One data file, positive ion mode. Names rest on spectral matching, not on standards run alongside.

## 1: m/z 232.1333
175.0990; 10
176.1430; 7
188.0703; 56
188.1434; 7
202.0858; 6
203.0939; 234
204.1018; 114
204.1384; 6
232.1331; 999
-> [M+H]+ of 7-Diethylamino-4-methylcoumarin (C14H17NO2); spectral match. CCN(CC)c1ccc2c(C)cc(=O)oc2c1. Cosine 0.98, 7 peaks. tR 573 s.
Fragment ions: 176.1430 = C12H18N+; 188.0703 = C11H10NO2+; 188.1434 = C13H18N+; 202.0858 = C12H12NO2+; 203.0939 = C12H13NO2+•; 204.1018 = C12H14NO2+; 232.1331 = C14H18NO2+ (precursor)

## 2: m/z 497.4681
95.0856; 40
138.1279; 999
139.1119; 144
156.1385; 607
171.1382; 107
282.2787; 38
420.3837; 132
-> Best formula C30H60N2O3 as [M+H]+; not identified further. tR 734 s.
Fragment ions: 138.1279 = C9H16N+; 139.1119 = C9H15O+; 156.1385 = C9H18NO+; 171.1382 = C10H19O2+; 420.3837 = C27H50NO2+

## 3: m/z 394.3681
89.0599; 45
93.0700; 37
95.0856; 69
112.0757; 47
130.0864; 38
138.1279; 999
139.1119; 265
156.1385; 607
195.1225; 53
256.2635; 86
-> Ion formula C25H48NO2+; adduct and structure open. Estimated probability 0.98. tR 730 s.
Fragment ions: 95.0856 = C7H11+; 112.0757 = C6H10NO+; 138.1279 = C9H16N+; 139.1119 = C9H15O+; 156.1385 = C9H18NO+; 256.2635 = C16H34NO+

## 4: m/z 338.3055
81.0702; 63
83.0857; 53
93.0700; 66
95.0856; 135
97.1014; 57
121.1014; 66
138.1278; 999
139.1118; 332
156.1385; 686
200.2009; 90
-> Ion formula C21H40NO2+; adduct and structure open. Estimated probability 0.96. tR 673 s.
Fragment ions: 81.0702 = C6H9+; 83.0857 = C6H11+; 93.0700 = C7H9+; 95.0856 = C7H11+; 97.1014 = C7H13+; 121.1014 = C9H13+; 138.1278 = C9H16N+; 139.1118 = C9H15O+; 156.1385 = C9H18NO+; 200.2009 = C12H26NO+

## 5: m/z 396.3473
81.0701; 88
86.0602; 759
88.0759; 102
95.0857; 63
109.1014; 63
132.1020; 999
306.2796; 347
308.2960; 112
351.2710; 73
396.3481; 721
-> Ion formula C24H46NO3+; adduct and structure open. Estimated probability 1.00. tR 701 s.
Fragment ions: 81.0701 = C6H9+; 86.0602 = C4H8NO+; 88.0759 = C4H10NO+; 95.0857 = C7H11+; 109.1014 = C8H13+; 132.1020 = C6H14NO2+; 306.2796 = C20H36NO+; 308.2960 = C20H38NO+; 396.3481 = C24H46NO3+ (precursor)

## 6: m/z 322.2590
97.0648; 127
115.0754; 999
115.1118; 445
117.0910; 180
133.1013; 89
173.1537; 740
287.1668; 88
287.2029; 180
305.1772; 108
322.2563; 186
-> Ion C16H36NO5+, likely [M+NH4]+ of C16H32O5; structure open. Estimated probability 0.90. tR 575 s.
Fragment ions: 97.0648 = C6H9O+; 115.0754 = C6H11O2+; 115.1118 = C7H15O+; 117.0910 = C6H13O2+; 133.1013 = C10H13+; 173.1537 = C10H21O2+; 322.2563 = C16H36NO5+ (precursor)

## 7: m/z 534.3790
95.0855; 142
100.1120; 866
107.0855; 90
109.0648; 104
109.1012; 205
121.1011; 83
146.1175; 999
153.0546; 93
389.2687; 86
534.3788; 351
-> Ion formula C31H52NO6+; adduct and structure open. Estimated probability 0.94. tR 589 s.
Fragment ions: 95.0855 = C7H11+; 100.1120 = C6H14N+; 107.0855 = C8H11+; 109.0648 = C7H9O+; 109.1012 = C8H13+; 121.1011 = C9H13+; 146.1175 = C7H16NO2+; 153.0546 = C8H9O3+; 389.2687 = C24H37O4+; 534.3788 = C31H52NO6+ (precursor)

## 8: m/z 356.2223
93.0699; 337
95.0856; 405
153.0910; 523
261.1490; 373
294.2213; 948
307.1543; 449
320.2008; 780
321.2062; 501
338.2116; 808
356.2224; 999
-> Ion formula C22H30NO3+; adduct and structure open. Estimated probability 0.97. tR 554 s.
Fragment ions: 93.0699 = C7H9+; 95.0856 = C7H11+; 153.0910 = C9H13O2+; 261.1490 = C16H21O3+; 294.2213 = C21H28N+; 320.2008 = C22H26NO+; 338.2116 = C22H28NO2+; 356.2224 = C22H30NO3+ (precursor)

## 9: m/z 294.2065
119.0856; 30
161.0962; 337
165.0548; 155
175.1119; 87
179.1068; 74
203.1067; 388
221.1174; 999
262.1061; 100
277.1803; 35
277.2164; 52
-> Ion formula C17H28NO3+; adduct and structure open. Estimated probability 1.00. tR 627 s.
Fragment ions: 161.0962 = C11H13O+; 165.0548 = C9H9O3+; 175.1119 = C12H15O+; 179.1068 = C11H15O2+; 221.1174 = C13H17O3+

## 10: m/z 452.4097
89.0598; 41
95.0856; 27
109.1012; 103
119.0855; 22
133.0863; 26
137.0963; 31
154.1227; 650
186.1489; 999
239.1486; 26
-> Ion formula C28H54NO3+; adduct and structure open. Estimated probability 1.00. tR 771 s.
Fragment ions: 109.1012 = C8H13+; 154.1227 = C9H16NO+; 186.1489 = C10H20NO2+

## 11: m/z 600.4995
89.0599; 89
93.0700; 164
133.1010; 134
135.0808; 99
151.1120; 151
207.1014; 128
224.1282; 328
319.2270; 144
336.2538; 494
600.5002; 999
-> Ion formula C38H66NO4+; adduct and structure open. Estimated probability 0.91. tR 741 s.
Fragment ions: 93.0700 = C7H9+; 133.1010 = C10H13+; 135.0808 = C9H11O+; 151.1120 = C10H15O+; 207.1014 = C12H15O3+; 224.1282 = C12H18NO3+; 319.2270 = C20H31O3+; 336.2538 = C20H34NO3+; 600.5002 = C38H66NO4+ (precursor)

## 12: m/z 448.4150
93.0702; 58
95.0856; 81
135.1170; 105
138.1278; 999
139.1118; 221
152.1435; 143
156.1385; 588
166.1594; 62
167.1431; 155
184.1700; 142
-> Tentative composition C29H54NO2+. Estimated probability 0.57. tR 781 s.
Fragment ions: 93.0702 = C7H9+; 95.0856 = C7H11+; 135.1170 = C10H15+; 138.1278 = C9H16N+; 139.1118 = C9H15O+; 152.1435 = C10H18N+; 156.1385 = C9H18NO+; 166.1594 = C11H20N+; 167.1431 = C11H19O+; 184.1700 = C11H22NO+

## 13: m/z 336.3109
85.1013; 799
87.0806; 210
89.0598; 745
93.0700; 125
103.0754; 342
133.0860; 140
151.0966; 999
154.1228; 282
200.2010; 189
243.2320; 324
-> Ion formula C18H42NO4+; adduct and structure open. Estimated probability 0.99. tR 657 s.
Fragment ions: 85.1013 = C6H13+; 87.0806 = C5H11O+; 93.0700 = C7H9+; 103.0754 = C5H11O2+; 151.0966 = C6H15O4+; 154.1228 = C9H16NO+; 243.2320 = C15H31O2+

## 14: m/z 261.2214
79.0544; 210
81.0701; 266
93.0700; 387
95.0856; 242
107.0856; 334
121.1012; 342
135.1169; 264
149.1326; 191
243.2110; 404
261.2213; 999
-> Ion formula C18H29O+; adduct and structure open. Class: Fatty Acyls. Estimated probability 1.00. tR 622 s.
Fragment ions: 79.0544 = C6H7+; 81.0701 = C6H9+; 93.0700 = C7H9+; 95.0856 = C7H11+; 107.0856 = C8H11+; 121.1012 = C9H13+; 135.1169 = C10H15+; 149.1326 = C11H17+; 243.2110 = C18H27+; 261.2213 = C18H29O+ (precursor)

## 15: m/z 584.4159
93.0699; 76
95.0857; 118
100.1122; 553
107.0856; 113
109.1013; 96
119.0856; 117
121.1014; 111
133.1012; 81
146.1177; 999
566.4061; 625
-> Ion formula C32H58NO8+; adduct and structure open. Estimated probability 0.99. tR 587 s.
Fragment ions: 93.0699 = C7H9+; 95.0857 = C7H11+; 100.1122 = C6H14N+; 107.0856 = C8H11+; 109.1013 = C8H13+; 119.0856 = C9H11+; 121.1014 = C9H13+; 133.1012 = C10H13+; 146.1177 = C7H16NO2+; 566.4061 = C32H56NO7+

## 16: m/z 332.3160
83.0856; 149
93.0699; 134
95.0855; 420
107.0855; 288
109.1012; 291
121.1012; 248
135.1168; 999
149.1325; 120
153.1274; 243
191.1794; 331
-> Ion formula C19H42NO3+; adduct and structure open. Another ion of the same compound would help confirm this. Estimated probability 0.97. tR 585 s.
Fragment ions: 83.0856 = C6H11+; 93.0699 = C7H9+; 95.0855 = C7H11+; 107.0855 = C8H11+; 109.1012 = C8H13+; 121.1012 = C9H13+; 135.1168 = C10H15+; 149.1325 = C11H17+; 153.1274 = C10H17O+

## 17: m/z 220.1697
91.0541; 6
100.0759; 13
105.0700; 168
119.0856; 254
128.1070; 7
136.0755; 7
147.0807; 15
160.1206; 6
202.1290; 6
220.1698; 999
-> Ion formula C14H22NO+; adduct and structure open. Estimated probability 1.00. tR 556 s.
Fragment ions: 100.0759 = C5H10NO+; 105.0700 = C8H9+; 119.0856 = C9H11+; 147.0807 = C10H11O+; 220.1698 = C14H22NO+ (precursor)

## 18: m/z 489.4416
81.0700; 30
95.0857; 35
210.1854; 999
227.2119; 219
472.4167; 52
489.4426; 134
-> Ion C31H57N2O2+, likely [M+H]+ of C31H56N2O2; structure open. Estimated probability 0.71. tR 699 s.
Fragment ions: 210.1854 = C13H24NO+; 227.2119 = C13H27N2O+; 472.4167 = C31H54NO2+; 489.4426 = C31H57N2O2+ (precursor)

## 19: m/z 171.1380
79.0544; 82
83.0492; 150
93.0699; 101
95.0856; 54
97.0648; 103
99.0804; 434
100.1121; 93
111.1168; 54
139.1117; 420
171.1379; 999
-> Ion formula C10H19O2+; adduct and structure open. Estimated probability 1.00. tR 554 s.
Fragment ions: 79.0544 = C6H7+; 83.0492 = C5H7O+; 93.0699 = C7H9+; 95.0856 = C7H11+; 97.0648 = C6H9O+; 99.0804 = C6H11O+; 111.1168 = C8H15+; 139.1117 = C9H15O+; 171.1379 = C10H19O2+ (precursor)

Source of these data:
Source given for the study: environmental samples
Mass spectrometer: Q Exactive
Study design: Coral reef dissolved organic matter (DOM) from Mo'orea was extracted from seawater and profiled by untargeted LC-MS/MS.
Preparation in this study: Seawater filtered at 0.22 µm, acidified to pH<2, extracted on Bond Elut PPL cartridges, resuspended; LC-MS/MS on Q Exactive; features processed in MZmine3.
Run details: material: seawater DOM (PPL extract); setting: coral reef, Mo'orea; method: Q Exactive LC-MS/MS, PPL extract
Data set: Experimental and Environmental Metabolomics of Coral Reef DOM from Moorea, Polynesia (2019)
